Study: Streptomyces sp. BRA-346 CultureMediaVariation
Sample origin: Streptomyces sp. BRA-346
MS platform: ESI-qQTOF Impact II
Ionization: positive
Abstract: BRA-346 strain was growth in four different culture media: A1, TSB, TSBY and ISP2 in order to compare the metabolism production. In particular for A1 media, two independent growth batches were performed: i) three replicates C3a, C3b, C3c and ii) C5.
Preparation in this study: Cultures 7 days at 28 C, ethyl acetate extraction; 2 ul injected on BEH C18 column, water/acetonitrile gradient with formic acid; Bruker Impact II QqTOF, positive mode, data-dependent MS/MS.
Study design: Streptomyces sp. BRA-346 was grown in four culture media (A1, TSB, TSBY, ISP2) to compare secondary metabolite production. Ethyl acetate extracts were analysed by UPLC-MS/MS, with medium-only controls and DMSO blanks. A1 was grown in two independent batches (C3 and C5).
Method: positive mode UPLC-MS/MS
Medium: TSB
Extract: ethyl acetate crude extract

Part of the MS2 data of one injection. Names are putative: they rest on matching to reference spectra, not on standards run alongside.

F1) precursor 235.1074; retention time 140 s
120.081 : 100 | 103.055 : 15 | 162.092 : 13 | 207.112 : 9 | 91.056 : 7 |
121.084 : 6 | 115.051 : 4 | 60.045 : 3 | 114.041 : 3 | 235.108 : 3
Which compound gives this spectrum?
C12H15N2O3+; most likely C12H14N2O3 as [M+H]+. No structure assigned. Class: Carboxylic acids and derivatives. Estimated probability 0.98.
Fragment ions: 235.108 C12H15N2O3+ (precursor); 207.112 C11H15N2O2+ loss of CO; 162.092 C10H12NO+ loss of C2H3NO2; 120.081 C8H10N+; 103.055 C8H7+
Chance of each structure for C12H14N2O3 [M+H]+: CYCLO(-PHE-SER), O=C1NC(Cc2ccccc2)C(=O)NC1CO: 0.43; 6-benzyl-3-hydroxy-3-methylpiperazine-2,5-dione, CC1(O)NC(=O)C(Cc2ccccc2)NC1=O: 0.06; NC(CO)C1=NC(Cc2ccccc2)C(=O)O1 (in silico): 0.03; none of these: 0.48

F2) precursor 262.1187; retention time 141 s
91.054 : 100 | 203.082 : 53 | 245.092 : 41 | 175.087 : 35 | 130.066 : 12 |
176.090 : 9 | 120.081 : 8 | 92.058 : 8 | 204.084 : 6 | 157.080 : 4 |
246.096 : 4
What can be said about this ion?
C13H16N3O3+; most likely C13H15N3O3 as [M+H]+. No structure assigned. Estimated probability 0.84.
Fragment ions: 245.092 C13H13N2O3+ loss of NH3; 203.082 C11H11N2O2+ loss of C2H5NO; 175.087 C10H11N2O+ loss of C3H5NO2; 130.066 C9H8N+; 120.081 C8H10N+; 91.054 C7H7+
Chance of each structure for C13H15N3O3 [M+H]+: 2-[(2S,5S)-5-benzyl-3,6-dioxopiperazin-2-yl]acetamide, NC(=O)CC1NC(=O)C(Cc2ccccc2)NC1=O (in silico): 0.21; none of these: 0.79

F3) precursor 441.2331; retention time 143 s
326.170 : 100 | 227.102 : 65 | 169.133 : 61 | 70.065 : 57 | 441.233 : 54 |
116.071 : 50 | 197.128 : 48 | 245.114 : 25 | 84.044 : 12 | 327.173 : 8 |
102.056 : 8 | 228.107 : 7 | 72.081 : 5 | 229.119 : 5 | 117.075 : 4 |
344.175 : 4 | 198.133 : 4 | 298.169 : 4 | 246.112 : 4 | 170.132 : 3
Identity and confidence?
C20H33N4O7+; most likely C20H32N4O7 as [M+H]+. No structure assigned. Class: Polypeptides. Estimated probability 0.97.
Fragment ions: 441.233 C20H33N4O7+ (precursor); 326.170 C15H24N3O5+; 245.114 C10H17N2O5+; 229.119 C10H17N2O4+; 227.102 C10H15N2O4+; 197.128 C10H17N2O2+; 169.133 C9H17N2O+; 116.071 C5H10NO2+; 84.044 C4H6NO+; 72.081 C4H10N+; 70.065 C4H8N+
Chance of each structure for C20H32N4O7 [M+H]+: CC(C)C(NC(=O)C1CCCN1)C(=O)NC(CCC(=O)O)C(=O)N1CCCC1C(=O)O (in silico): 0.22; none of these: 0.78

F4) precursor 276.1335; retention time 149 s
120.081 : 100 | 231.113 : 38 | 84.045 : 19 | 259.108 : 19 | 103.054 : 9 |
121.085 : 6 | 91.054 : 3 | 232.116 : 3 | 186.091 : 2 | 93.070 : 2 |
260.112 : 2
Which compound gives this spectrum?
Composition C14H18N3O3+; not identified further. Class: Carboxylic acids and derivatives. Estimated probability 1.00.
Fragment ions: 259.108 C14H15N2O3+ loss of NH3; 231.113 C13H15N2O2+ loss of CH3NO; 120.081 C8H10N+; 103.054 C8H7+; 84.045 C4H6NO+
Chance of each structure for C14H17N3O3 [M+H]+: Cyclo(S-Phe-S-Gln), NC(=O)CCC1NC(=O)C(Cc2ccccc2)NC1=O: 0.30; none of these: 0.70

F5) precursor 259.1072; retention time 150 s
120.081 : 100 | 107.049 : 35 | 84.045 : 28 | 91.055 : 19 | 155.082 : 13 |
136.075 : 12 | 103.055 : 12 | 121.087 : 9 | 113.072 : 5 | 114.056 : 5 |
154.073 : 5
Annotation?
Composition C14H15N2O3+; not identified further. Class: Carboxylic acids and derivatives. Estimated probability 0.99. Co-elutes with F4, which gives this ion as a fragment: possibly formed in the source.
Fragment ions: 155.082 C7H11N2O2+; 136.075 C8H10NO+; 120.081 C8H10N+; 114.056 C5H8NO2+; 113.072 C5H9N2O+; 107.049 C7H7O+; 103.055 C8H7+; 91.055 C7H7+; 84.045 C4H6NO+

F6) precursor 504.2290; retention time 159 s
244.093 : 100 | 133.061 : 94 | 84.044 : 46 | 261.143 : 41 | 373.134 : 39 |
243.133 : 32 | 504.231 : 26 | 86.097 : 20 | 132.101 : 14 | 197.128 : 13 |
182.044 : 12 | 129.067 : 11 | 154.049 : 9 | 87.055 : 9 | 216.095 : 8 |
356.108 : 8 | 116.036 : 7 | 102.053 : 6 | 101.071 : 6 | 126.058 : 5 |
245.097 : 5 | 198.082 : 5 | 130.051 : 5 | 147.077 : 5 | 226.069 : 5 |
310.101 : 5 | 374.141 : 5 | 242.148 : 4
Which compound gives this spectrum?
C20H34N5O10+; most likely C20H33N5O10 as [M+H]+. No structure assigned. Estimated probability 0.97.
Fragment ions: 504.231 C20H34N5O10+ (precursor); 373.134 C14H21N4O8+; 356.108 C14H18N3O8+; 244.093 C9H14N3O5+; 243.133 C11H19N2O4+; 242.148 C11H20N3O3+; 197.128 C10H17N2O2+; 182.044 C8H8NO4+; 147.077 C5H11N2O3+; 133.061 C4H9N2O3+; 132.101 C6H14NO2+; 129.067 C5H9N2O2+; 101.071 C4H9N2O+; 87.055 C3H7N2O+; 86.097 C5H12N+; 84.044 C4H6NO+

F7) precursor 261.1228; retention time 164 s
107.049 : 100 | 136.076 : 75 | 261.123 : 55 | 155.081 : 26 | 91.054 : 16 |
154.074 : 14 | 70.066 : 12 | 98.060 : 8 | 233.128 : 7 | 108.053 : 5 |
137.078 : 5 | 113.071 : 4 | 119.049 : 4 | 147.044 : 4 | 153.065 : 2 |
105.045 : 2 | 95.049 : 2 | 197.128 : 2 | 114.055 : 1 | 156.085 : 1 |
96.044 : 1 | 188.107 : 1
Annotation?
[M+H]+, C14H16N2O3, O=C1C(Cc2ccc(O)cc2)N=C(O)C2CCCN12, cyclo(tyrosyl-prolyl) [level 2]. Belongs to Organic acids and derivatives > Carboxylic acids and derivatives.
Fragment ions: 261.123 C14H17N2O3+ (precursor); 233.128 C13H17N2O2+ loss of CO; 188.107 C12H14NO+ loss of C2H3NO2; 155.081 C7H11N2O2+ (*C1N=C(O)C2CCCN2C1=O); 154.074 C7H10N2O2+•; 153.065 C7H9N2O2+ (*C1N=C(O)C2CCCN2C1=O); 147.044 C9H7O2+; 136.076 C8H10NO+ tyrosine immonium; 119.049 C8H7O+; 114.055 C5H8NO2+; 113.071 C5H9N2O+; 107.049 C7H7O+ hydroxybenzyl; 105.045 C6H5N2+; 98.060 C5H8NO+; 95.049 C6H7O+ (*c1ccc(O)cc1); 91.054 C7H7+ benzyl/tropylium; 70.066 C4H8N+ pyrrolinium (proline/pyrrolidine immonium)

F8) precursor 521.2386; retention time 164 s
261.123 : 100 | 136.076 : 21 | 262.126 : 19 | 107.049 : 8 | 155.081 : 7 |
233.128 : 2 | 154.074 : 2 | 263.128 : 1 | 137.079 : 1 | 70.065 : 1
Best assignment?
Composition C28H33N4O6+; not identified further. Estimated probability 1.00.
Fragment ions: 261.123 C14H17N2O3+; 155.081 C7H11N2O2+; 136.076 C8H10NO+; 107.049 C7H7O+
